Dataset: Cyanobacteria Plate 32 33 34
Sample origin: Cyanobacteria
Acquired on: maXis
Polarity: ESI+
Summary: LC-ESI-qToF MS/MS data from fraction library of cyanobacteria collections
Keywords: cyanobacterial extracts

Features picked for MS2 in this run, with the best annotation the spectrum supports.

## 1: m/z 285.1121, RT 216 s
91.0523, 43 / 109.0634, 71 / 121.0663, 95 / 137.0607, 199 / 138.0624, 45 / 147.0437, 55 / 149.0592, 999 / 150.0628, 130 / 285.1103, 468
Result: Ion formula C17H17O4+; adduct and structure open.
Peak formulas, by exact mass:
  285.1103: C17H17O4+ (precursor)
  149.0592: C9H9O2+
  147.0437: C9H7O2+
  137.0607: C8H9O2+

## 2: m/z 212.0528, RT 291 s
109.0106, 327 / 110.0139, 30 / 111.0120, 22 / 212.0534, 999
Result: Ion formula C13H10NS+; adduct and structure open.
Peak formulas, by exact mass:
  212.0534: C13H10NS+ (precursor)
  109.0106: C6H5S+

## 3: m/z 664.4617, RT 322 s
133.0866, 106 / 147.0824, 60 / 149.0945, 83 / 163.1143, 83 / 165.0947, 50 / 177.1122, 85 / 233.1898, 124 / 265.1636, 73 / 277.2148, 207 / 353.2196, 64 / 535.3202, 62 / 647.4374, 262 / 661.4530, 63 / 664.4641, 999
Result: Ion formula C34H66NO11+; adduct and structure open. Likely class: Benzene and substituted derivatives.
Peak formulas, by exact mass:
  664.4641: C34H66NO11+ (precursor)
  647.4374: C34H63O11+
  353.2196: C19H31NO5+•
  277.2148: C18H29O2+
  265.1636: C12H25O6+
  233.1898: C16H25O+
  177.1122: C8H17O4+
  133.0866: C6H13O3+

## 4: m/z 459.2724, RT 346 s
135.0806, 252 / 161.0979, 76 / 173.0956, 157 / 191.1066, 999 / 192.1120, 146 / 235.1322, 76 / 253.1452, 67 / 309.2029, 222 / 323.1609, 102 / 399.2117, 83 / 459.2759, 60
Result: C27H39O6+; most likely C27H38O6 as [M+H]+. No structure assigned. Likely class: Benzene and substituted derivatives.
Peak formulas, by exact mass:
  459.2759: C27H39O6+ (precursor)
  235.1322: C14H19O3+
  191.1066: C12H15O2+
  173.0956: C12H13O+
  135.0806: C9H11O+
Structure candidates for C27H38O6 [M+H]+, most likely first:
  CCCCOCCOCC(O)COc1ccc(C(C)(C)c2ccc(OCC3CO3)cc2)cc1: 62%
  not listed: 38%

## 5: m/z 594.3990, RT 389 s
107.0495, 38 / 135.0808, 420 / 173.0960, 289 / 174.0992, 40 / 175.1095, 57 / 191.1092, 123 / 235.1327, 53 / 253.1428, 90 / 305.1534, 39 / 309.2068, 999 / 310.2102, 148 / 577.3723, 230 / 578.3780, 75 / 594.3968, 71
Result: C33H56NO8+; most likely C33H52O8 as [M+NH4]+. No structure assigned.
Peak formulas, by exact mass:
  594.3968: C33H56NO8+ (precursor)
  577.3723: C33H53O8+
  309.2068: C18H29O4+
  253.1428: C14H21O4+
  235.1327: C14H19O3+
  173.0960: C12H13O+
  135.0808: C9H11O+
Structure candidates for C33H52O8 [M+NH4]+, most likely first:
  CCCCOCCOCC(O)COc1ccc(C(C)(C)c2ccc(OCC(O)COCCOCCCC)cc2)cc1 (in silico): 21%
  not listed: 79%

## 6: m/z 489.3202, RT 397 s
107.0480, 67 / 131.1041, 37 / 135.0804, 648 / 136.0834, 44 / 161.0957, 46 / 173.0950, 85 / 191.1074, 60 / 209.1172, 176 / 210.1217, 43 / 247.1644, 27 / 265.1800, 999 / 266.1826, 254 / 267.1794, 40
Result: Ion formula C29H45O6+; adduct and structure open. Likely class: Benzene and substituted derivatives.
Peak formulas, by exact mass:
  265.1800: C16H25O3+
  209.1172: C12H17O3+
  191.1074: C12H15O2+
  173.0950: C12H13O+
  161.0957: C11H13O+
  135.0804: C9H11O+
  107.0480: C7H7O+

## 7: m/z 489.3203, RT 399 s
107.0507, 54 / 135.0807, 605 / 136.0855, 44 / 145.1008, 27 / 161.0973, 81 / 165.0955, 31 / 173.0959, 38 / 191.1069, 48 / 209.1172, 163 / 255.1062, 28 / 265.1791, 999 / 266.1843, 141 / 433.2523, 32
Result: C29H45O6+; most likely C29H44O6 as [M+H]+. No structure assigned.
Peak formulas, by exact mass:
  265.1791: C16H25O3+
  209.1172: C12H17O3+
  191.1069: C12H15O2+
  135.0807: C9H11O+
Structure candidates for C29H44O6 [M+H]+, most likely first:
  CCCCOCC(O)COc1ccc(C(C)(C)c2ccc(OCC(O)COCCCC)cc2)cc1: 30%
  CC(C)COCC(O)COc1ccc(C(C)(C)c2ccc(OCC(O)COCC(C)C)cc2)cc1 (in silico): 8%
  not listed: 62%

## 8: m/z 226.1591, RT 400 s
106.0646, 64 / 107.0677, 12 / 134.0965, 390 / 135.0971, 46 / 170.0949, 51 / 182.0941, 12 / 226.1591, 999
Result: Ion formula C16H20N+; adduct and structure open. Likely class: Benzene and substituted derivatives.
Peak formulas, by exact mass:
  226.1591: C16H20N+ (precursor)
  134.0965: C9H12N+
  106.0646: C7H8N+

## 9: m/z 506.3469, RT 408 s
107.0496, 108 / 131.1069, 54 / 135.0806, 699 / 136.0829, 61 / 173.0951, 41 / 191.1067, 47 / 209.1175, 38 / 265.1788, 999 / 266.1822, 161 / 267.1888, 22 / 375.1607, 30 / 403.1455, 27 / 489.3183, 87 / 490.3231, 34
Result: C29H48NO6+; most likely C29H44O6 as [M+NH4]+. No structure assigned.
Peak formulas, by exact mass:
  489.3183: C29H45O6+
  265.1788: C16H25O3+
  191.1067: C12H15O2+
  173.0951: C12H13O+
  135.0806: C9H11O+
  131.1069: C7H15O2+
  107.0496: C7H7O+
Structure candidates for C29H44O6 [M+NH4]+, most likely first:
  CCCCOCC(O)COc1ccc(C(C)(C)c2ccc(OCC(O)COCCCC)cc2)cc1: 30%
  CC(C)COCC(O)COc1ccc(C(C)(C)c2ccc(OCC(O)COCC(C)C)cc2)cc1 (in silico): 7%
  not listed: 63%

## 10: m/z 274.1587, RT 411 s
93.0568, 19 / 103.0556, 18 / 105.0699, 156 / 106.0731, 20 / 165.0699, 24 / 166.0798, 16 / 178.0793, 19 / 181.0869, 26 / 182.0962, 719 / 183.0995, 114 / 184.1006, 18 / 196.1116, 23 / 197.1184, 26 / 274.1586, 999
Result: C20H20N+; most likely C20H19N as [M+H]+. No structure assigned.
Peak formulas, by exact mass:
  274.1586: C20H20N+ (precursor)
  182.0962: C13H12N+
  105.0699: C8H9+

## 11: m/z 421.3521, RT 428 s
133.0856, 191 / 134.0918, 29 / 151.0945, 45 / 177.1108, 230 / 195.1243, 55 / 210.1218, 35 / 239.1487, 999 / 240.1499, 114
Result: C23H49O6+; most likely C23H48O6 as [M+H]+. No structure assigned. Likely class: Organooxygen compounds.
Peak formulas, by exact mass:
  239.1487: C10H23O6+
Structure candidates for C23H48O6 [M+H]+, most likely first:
  2-[2-[2-[2-(2-tridecoxyethoxy)ethoxy]ethoxy]ethoxy]ethanol, CCCCCCCCCCCCCOCCOCCOCCOCCOCCO: 46%
  CC(C)CC(C)CC(C)CC(C)COCCOCCOCCOCCOCCO: 4%
  CC(C)CC(C)CCCC(C)CCOCCOCCOCCOCCOCCO: 3%
  not listed: 47%

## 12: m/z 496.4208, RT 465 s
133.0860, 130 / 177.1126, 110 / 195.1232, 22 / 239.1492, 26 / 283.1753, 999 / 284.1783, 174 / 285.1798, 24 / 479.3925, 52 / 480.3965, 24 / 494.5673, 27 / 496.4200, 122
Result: C26H58NO7+; most likely C26H54O7 as [M+NH4]+. No structure assigned.
Peak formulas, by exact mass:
  496.4200: C26H58NO7+ (precursor)
  479.3925: C26H55O7+
  283.1753: C12H27O7+
Structure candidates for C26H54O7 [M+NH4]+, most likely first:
  3,6,9,12,15,18-Hexaoxadotriacontan-1-ol, CCCCCCCCCCCCCCOCCOCCOCCOCCOCCOCCO: 28%
  CCCCCCCCCCCCC(C)OCCOCCOCCOCCOCCOCCO (in silico): 5%
  not listed: 67%

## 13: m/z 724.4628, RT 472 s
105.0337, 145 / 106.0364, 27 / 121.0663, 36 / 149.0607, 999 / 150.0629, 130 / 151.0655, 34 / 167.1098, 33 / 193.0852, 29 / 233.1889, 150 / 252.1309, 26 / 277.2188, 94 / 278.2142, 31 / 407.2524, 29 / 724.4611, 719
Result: C39H66NO11+; most likely C39H62O11 as [M+NH4]+. No structure assigned. Likely class: Benzene and substituted derivatives.
Peak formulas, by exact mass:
  724.4611: C39H66NO11+ (precursor)
  233.1889: C16H25O+
  149.0607: C9H9O2+
  105.0337: C7H5O+
Structure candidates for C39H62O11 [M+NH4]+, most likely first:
  CCCCCCCCc1ccc(OCCOCCOCCOCCOCCOCCOCCOCCOCCOC(=O)c2ccccc2)cc1: 43%
  CC(C)(C)CC(C)(C)c1ccc(OCCOCCOCCOCCOCCOCCOCCOCCOCCOC(=O)c2ccccc2)cc1 (in silico): 8%
  not listed: 49%

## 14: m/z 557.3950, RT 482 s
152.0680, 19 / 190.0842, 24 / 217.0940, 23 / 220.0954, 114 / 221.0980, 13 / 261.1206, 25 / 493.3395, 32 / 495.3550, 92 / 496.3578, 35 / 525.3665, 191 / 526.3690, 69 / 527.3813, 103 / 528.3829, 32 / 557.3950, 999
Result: C31H54N2NaO5+; most likely C31H54N2O5 as [M+Na]+. No structure assigned.
Peak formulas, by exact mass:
  557.3950: C31H54N2NaO5+ (precursor)
  527.3813: C30H52N2NaO4+
  525.3665: C30H50N2NaO4+
  261.1206: C12H18N2NaO3+
  217.0940: C10H14N2NaO2+
  190.0842: C9H13NNaO2+
  152.0680: C6H11NNaO2+
Structure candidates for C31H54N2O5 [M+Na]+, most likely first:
  CCCCCCCCCC(C)=CC(CC=CCCC(=O)N(C)C(COC)C(=O)N1CCCC1C(C)=O)OC: 33%
  not listed: 67%

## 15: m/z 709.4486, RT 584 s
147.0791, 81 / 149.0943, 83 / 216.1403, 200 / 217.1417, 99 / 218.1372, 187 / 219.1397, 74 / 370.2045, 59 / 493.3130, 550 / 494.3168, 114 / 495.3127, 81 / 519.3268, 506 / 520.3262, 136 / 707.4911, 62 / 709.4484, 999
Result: Not annotated.

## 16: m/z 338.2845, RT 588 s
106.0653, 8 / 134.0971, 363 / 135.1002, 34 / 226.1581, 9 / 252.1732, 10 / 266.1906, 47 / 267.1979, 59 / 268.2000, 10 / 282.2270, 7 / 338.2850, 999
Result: Ion formula C24H36N+; adduct and structure open.
Peak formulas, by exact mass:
  338.2850: C24H36N+ (precursor)
  267.1979: C19H25N+•
  266.1906: C19H24N+
  134.0971: C9H12N+

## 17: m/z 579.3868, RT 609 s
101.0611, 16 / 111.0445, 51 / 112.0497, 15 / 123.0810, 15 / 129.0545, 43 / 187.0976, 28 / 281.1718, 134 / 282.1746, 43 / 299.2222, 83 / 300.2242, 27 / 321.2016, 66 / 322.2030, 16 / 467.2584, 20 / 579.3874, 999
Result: C31H56NaO8+; most likely C31H56O8 as [M+Na]+. No structure assigned.
Peak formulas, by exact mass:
  579.3874: C31H56NaO8+ (precursor)
  467.2584: C23H40NaO8+
  321.2016: C17H30NaO4+
  299.2222: C17H31O4+
  281.1718: C14H26NaO4+
  187.0976: C9H15O4+
  129.0545: C6H9O3+
  123.0810: C8H11O+
  111.0445: C6H7O2+

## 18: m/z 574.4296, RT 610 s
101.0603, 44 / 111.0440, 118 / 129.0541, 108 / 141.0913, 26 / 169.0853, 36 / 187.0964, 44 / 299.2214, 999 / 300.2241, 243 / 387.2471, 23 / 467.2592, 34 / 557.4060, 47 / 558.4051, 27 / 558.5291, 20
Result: C31H60NO8+; most likely C31H56O8 as [M+NH4]+. No structure assigned.
Peak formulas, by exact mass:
  557.4060: C31H57O8+
  299.2214: C17H31O4+
  187.0964: C9H15O4+
  129.0541: C6H9O3+
  111.0440: C6H7O2+
  101.0603: C5H9O2+

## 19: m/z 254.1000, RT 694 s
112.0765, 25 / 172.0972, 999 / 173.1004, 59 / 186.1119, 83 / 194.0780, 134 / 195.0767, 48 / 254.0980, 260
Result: C10H17NNaO5+; most likely C10H17NO5 as [M+Na]+. No structure assigned. Likely class: Carboxylic acids and derivatives.
Peak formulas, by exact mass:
  254.0980: C10H17NNaO5+ (precursor)
  194.0780: C8H13NNaO3+
  186.1119: C9H16NO3+
  172.0972: C8H14NO3+
Structure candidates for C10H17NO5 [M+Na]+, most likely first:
  2-[acetyl(2-acetyloxyethyl)amino]ethyl acetate, CC(=O)OCCN(CCOC(C)=O)C(C)=O: 42%
  (2-acetamido-3-acetyloxybutyl) acetate, CC(=O)NC(COC(C)=O)C(C)OC(C)=O: 4%
  CC(=O)OCC(COC(C)=O)N(C)C(C)=O (in silico): 3%
  not listed: 51%

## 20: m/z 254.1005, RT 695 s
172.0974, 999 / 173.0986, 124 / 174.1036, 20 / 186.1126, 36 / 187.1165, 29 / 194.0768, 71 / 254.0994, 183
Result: C10H17NNaO5+; most likely C10H17NO5 as [M+Na]+. No structure assigned.
Peak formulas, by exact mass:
  254.0994: C10H17NNaO5+ (precursor)
  172.0974: C8H14NO3+
Structure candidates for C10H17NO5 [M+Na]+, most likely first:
  2-[acetyl(2-acetyloxyethyl)amino]ethyl acetate, CC(=O)OCCN(CCOC(C)=O)C(C)=O: 42%
  (2-acetamido-3-acetyloxybutyl) acetate, CC(=O)NC(COC(C)=O)C(C)OC(C)=O: 4%
  CC(=O)OCC(COC(C)=O)N(C)C(C)=O (in silico): 3%
  not listed: 51%

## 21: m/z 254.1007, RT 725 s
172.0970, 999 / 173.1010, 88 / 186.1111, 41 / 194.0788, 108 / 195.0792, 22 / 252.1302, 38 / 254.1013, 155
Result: C10H17NNaO5+; most likely C10H17NO5 as [M+Na]+. No structure assigned.
Peak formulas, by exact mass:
  254.1013: C10H17NNaO5+ (precursor)
  194.0788: C8H13NNaO3+
  172.0970: C8H14NO3+
Structure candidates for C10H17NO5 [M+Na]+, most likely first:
  2-[acetyl(2-acetyloxyethyl)amino]ethyl acetate, CC(=O)OCCN(CCOC(C)=O)C(C)=O: 42%
  (2-acetamido-3-acetyloxybutyl) acetate, CC(=O)NC(COC(C)=O)C(C)OC(C)=O: 4%
  CC(=O)OCC(COC(C)=O)N(C)C(C)=O (in silico): 3%
  not listed: 51%

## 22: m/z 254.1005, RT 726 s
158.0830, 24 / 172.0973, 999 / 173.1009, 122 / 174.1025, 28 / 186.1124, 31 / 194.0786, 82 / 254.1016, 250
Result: C10H17NNaO5+; most likely C10H17NO5 as [M+Na]+. No structure assigned.
Peak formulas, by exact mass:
  254.1016: C10H17NNaO5+ (precursor)
  194.0786: C8H13NNaO3+
  172.0973: C8H14NO3+
Structure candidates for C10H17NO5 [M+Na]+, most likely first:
  2-[acetyl(2-acetyloxyethyl)amino]ethyl acetate, CC(=O)OCCN(CCOC(C)=O)C(C)=O: 42%
  (2-acetamido-3-acetyloxybutyl) acetate, CC(=O)NC(COC(C)=O)C(C)OC(C)=O: 4%
  CC(=O)OCC(COC(C)=O)N(C)C(C)=O (in silico): 3%
  not listed: 51%
